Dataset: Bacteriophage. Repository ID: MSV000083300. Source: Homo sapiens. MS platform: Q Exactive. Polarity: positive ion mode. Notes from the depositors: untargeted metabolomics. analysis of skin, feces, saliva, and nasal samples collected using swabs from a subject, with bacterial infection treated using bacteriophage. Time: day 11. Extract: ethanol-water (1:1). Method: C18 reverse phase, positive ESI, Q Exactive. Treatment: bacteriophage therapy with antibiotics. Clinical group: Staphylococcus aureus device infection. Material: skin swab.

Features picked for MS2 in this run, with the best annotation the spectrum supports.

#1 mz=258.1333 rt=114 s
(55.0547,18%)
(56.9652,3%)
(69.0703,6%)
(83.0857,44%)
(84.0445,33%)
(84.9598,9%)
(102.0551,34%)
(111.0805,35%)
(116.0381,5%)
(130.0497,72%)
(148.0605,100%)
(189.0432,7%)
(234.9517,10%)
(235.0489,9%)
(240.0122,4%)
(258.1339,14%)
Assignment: Level 3: related to FA 13:1 amide of glutamic acid, with -C6H12 (-84.0939 Da). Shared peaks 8, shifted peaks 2. Formula C12H19NO5, [M+H]+. The formula is firmer than the structure.
Fragment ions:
  258.1339 = C12H20NO5+ (precursor)
  148.0605 = C5H10NO4+
  130.0497 = C5H8NO3+
  111.0805 = C7H11O+
  102.0551 = C4H8NO2+
  84.0445 = C4H6NO+
  83.0857 = C6H11+
  69.0703 = C5H9+
  55.0547 = C4H7+

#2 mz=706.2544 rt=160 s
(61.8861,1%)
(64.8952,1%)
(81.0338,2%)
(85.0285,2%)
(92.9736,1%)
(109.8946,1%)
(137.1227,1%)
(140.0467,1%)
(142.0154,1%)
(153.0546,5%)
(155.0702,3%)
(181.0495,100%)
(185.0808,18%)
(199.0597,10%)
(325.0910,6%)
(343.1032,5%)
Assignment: Ion C30H44NO18+, likely [M+NH4]+ of C30H40O18; structure open. Class: Tannins. Estimated probability 1.00.
Fragment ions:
  343.1032 = C15H19O9+
  325.0910 = C15H17O8+
  199.0597 = C9H11O5+
  185.0808 = C9H13O4+
  181.0495 = C9H9O4+
  153.0546 = C8H9O3+

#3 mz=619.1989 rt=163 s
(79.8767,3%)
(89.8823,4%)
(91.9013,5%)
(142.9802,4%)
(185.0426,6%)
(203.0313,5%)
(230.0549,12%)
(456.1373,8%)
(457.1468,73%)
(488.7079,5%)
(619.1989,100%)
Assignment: Ion C28H36NaO14+, likely [M+Na]+ of C28H36O14; structure open. Estimated probability 0.95.
Structure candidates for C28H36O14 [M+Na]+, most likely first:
  COc1cc(C(=O)C2COC(c3cc(OC)c(OC4OC(CO)C(O)C(O)C4O)c(OC)c3)C2CO)cc(OC)c1O (16%)
  COc1cc(C=CCO)cc(OC)c1OC(CO)C(=O)c1cc(OC)c(OC2OC(CO)C(O)C(O)C2O)c(OC)c1 (in silico) (6%)
  other (78%)
Fragment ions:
  619.1989 = C28H36NaO14+ (precursor)
  457.1468 = C22H26NaO9+
  456.1373 = C22H25NaO9+•
  230.0549 = C11H11NaO4+•
  203.0313 = C9H8NaO4+
  185.0426 = C6H10NaO5+
